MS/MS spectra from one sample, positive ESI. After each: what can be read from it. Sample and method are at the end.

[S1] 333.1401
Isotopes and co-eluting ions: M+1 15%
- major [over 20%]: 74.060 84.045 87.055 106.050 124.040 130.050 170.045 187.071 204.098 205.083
Likely formula C12H20N4O7 ([M+H]+, ion C12H21N4O7+). Class: Carboxylic acids and derivatives. tR 50 s. CE 32.
Candidates for C12H20N4O7 [M+H]+, with the chance of each: CC(NC(=O)C(CC(N)=O)NC(=O)CCC(N)C(=O)O)C(=O)O (in silico), p=0.11; other, p=0.89

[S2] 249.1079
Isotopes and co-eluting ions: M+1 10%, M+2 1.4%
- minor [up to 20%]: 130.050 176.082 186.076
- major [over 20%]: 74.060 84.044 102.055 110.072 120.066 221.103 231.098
Main product ions: 120.066 C4H10NO3+, 102.055 C4H8NO2+, 84.044 C4H6NO+, 74.060 C3H8NO+. C9H16N2O6, [M+H]+: Glu-Thr or an isomer (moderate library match). CC(O)C(NC(=O)C(N)CCC(=O)O)C(=O)O. Class: Organic acids and derivatives / Carboxylic acids and derivatives. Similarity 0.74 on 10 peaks. tR 51 s. CE 32.

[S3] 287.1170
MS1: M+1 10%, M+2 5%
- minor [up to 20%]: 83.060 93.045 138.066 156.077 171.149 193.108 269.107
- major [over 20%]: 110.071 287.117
Likely formula C11H18N4O3S ([M+H]+, ion C11H19N4O3S+). Class: Carboxylic acids and derivatives. tR 52 s. CE 32.
Candidates for C11H18N4O3S [M+H]+, with the chance of each: Histidylmethionine, CSCCC(NC(=O)C(N)Cc1c[nH]cn1)C(=O)O, p=0.30; methionylhistidine, CSCCC(N)C(=O)NC(Cc1cnc[nH]1)C(=O)O, p=0.05; other, p=0.65

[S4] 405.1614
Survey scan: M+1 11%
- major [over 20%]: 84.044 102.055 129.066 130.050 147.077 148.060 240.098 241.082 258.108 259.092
Likely formula C15H24N4O9 ([M+H]+, ion C15H25N4O9+). tR 52 s. CE 32.

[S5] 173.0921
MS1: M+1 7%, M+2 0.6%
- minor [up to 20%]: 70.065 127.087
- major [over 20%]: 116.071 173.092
[M+H]+ of C7H12N2O3: Glycyl-L-proline, NCC(=O)N1CCCC1C(=O)O, or an isomer much like it. Class: Carboxylic acids and derivatives. tR 52 s. CE 32.
Candidates for C7H12N2O3 [M+H]+, with the chance of each: Glycyl-L-proline, NCC(=O)N1CCCC1C(=O)O, p=0.90; other, p=0.10

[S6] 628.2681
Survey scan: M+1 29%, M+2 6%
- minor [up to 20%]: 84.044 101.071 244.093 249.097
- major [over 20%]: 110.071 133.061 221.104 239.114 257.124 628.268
Likely formula C24H37N9O11 ([M+H]+, ion C24H38N9O11+). Class: Polypeptides. tR 53 s. CE 32.
Candidates for C24H37N9O11 [M+H]+, with the chance of each: CC(O)C(NC(=O)C(Cc1cnc[nH]1)NC(=O)C(CCC(N)=O)NC(=O)C(CCC(N)=O)NC(=O)C(N)CC(=O)O)C(=O)O (in silico), p=0.20; other, p=0.80

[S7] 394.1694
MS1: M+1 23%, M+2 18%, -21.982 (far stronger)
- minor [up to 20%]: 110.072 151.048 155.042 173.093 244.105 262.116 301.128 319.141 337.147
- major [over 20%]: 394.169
Peaks explained: 337.147 C13H22N4NaO5+, 301.128 C13H18N4NaO3+, 262.116 C11H17N3NaO3+, 244.105 C11H15N3NaO2+, 173.093 C10H14NaO+, 151.048 C5H8N2NaO2+. Likely formula C15H25N5O6 ([M+Na]+, ion C15H25N5NaO6+). tR 56 s. CE 32.
Candidates for C15H25N5O6 [M+Na]+, with the chance of each: NCCCCC(NC(=O)C1CCC(=O)N1)C(=O)NCC(=O)NCC(=O)O (in silico), p=0.15; other, p=0.85

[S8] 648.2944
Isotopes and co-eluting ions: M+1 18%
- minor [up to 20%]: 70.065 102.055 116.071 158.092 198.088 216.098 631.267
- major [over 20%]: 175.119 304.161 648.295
Likely formula C24H41N9O12 ([M+H]+, ion C24H42N9O12+). Class: Polypeptides. tR 56 s. CE 32.
Candidates for C24H41N9O12 [M+H]+, with the chance of each: CC(O)C(NC(=O)C(N)CC(N)=O)C(=O)NC(CCC(=O)O)C(=O)NC(CCC(=O)O)C(=O)NC(CCCNC(=N)N)C(=O)O (in silico), p=0.13; other, p=0.87

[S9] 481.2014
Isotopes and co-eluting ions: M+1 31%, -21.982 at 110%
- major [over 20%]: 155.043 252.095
The ion is C18H30N6NaO8+. tR 57 s. CE 32.

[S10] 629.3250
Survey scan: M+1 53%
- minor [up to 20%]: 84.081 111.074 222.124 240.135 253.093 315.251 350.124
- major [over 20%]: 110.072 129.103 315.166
The ion is C26H45N8O10+. Another ion of the same compound would help confirm this. tR 58 s. CE 32.

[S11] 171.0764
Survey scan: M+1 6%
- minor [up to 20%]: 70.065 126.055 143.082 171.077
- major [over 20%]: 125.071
Fragment formulas: 125.071 C6H9N2O+, 70.065 C4H8N+. The ion is C7H11N2O3+. Class: Carboxylic acids and derivatives. tR 58 s. CE 32.

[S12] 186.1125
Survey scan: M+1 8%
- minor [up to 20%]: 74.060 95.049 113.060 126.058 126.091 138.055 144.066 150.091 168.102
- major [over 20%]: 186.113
Main product ions: 168.102 C9H14NO2+, 144.066 C6H10NO3+, 138.055 C7H8NO2+, 126.091 C7H12NO+. Likely formula C9H15NO3 ([M+H]+, ion C9H16NO3+). tR 58 s. CE 32.
Candidates for C9H15NO3 [M+H]+, with the chance of each: Ecgonine, CN1C2CCC1C(C(=O)O)C(O)C2, p=0.37; 2-[(1R,5S)-3-oxa-9-azabicyclo[3.3.1]nonan-7-yl]acetic acid, O=C(O)CC1CC2COCC(C1)N2, p=0.06; other, p=0.57

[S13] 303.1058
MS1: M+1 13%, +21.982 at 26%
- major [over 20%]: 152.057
The ion is C10H11N10O2+. Class: Imidazopyrimidines. tR 58 s. CE 32.

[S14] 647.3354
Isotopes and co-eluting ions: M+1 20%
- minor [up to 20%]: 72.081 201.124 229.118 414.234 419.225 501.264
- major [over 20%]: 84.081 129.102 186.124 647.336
Likely formula C26H46N8O11 ([M+H]+, ion C26H47N8O11+). Class: Carboxylic acids and derivatives. tR 60 s. CE 32.

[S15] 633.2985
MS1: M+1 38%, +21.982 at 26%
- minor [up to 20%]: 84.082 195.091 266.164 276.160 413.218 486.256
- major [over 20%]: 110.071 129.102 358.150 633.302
Likely formula C28H40N8O9 ([M+H]+, ion C28H41N8O9+). Class: Polypeptides. tR 60 s. CE 32.
Candidates for C28H40N8O9 [M+H]+, with the chance of each: NCCCCC(NC(=O)C(Cc1cnc[nH]1)NC(=O)CNC(=O)C(N)Cc1ccc(O)cc1)C(=O)NC(CCC(=O)O)C(=O)O (in silico), p=0.11; other, p=0.89

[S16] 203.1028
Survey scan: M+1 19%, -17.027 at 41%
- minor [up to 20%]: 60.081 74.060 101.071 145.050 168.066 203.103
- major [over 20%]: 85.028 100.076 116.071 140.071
Fragment formulas: 145.050 C6H9O4+, 140.071 C7H10NO2+, 116.071 C5H10NO2+, 101.071 C4H9N2O+, 100.076 C5H10NO+, 85.028 C4H5O2+. The ion is C8H15N2O4+. tR 61 s. CE 32.

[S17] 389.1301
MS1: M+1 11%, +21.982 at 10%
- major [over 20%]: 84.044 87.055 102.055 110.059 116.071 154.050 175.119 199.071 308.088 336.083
Best ion formula, uncertain: C14H21N4O9+. tR 61 s. CE 32.

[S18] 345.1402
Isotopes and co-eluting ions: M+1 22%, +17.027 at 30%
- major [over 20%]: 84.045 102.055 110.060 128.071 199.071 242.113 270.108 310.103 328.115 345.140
Main product ions: 270.108 C11H16N3O5+, 199.071 C8H11N2O4+, 128.071 C6H10NO2+, 110.060 C6H8NO+. The ion is C13H21N4O7+. tR 61 s. CE 32.

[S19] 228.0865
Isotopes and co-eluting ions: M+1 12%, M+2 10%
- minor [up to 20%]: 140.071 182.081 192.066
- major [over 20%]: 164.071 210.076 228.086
Likely formula C10H13NO5 ([M+H]+, ion C10H14NO5+). tR 61 s. CE 32.

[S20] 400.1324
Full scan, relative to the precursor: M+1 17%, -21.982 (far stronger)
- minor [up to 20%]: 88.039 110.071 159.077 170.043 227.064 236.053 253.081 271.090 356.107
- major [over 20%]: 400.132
Likely formula C14H23N3O9 ([M+Na]+, ion C14H23N3NaO9+). tR 61 s. CE 32.
Candidates for C14H23N3O9 [M+Na]+, with the chance of each: Thr-Glu-Glu, CC(O)C(N)C(=O)NC(CCC(=O)O)C(=O)NC(CCC(=O)O)C(=O)O, p=0.44; other, p=0.56

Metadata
Organism or sample type: Homo sapiens
MS platform: Thermo Q Exactive HF-X Orbitrap
Study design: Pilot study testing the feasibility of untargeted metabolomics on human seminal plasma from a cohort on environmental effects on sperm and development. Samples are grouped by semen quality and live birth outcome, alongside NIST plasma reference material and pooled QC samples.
Sample: birth outcome: Live birth; material: seminal plasma; clinical group: normal semen quality; seminal quality: NSQ
Study: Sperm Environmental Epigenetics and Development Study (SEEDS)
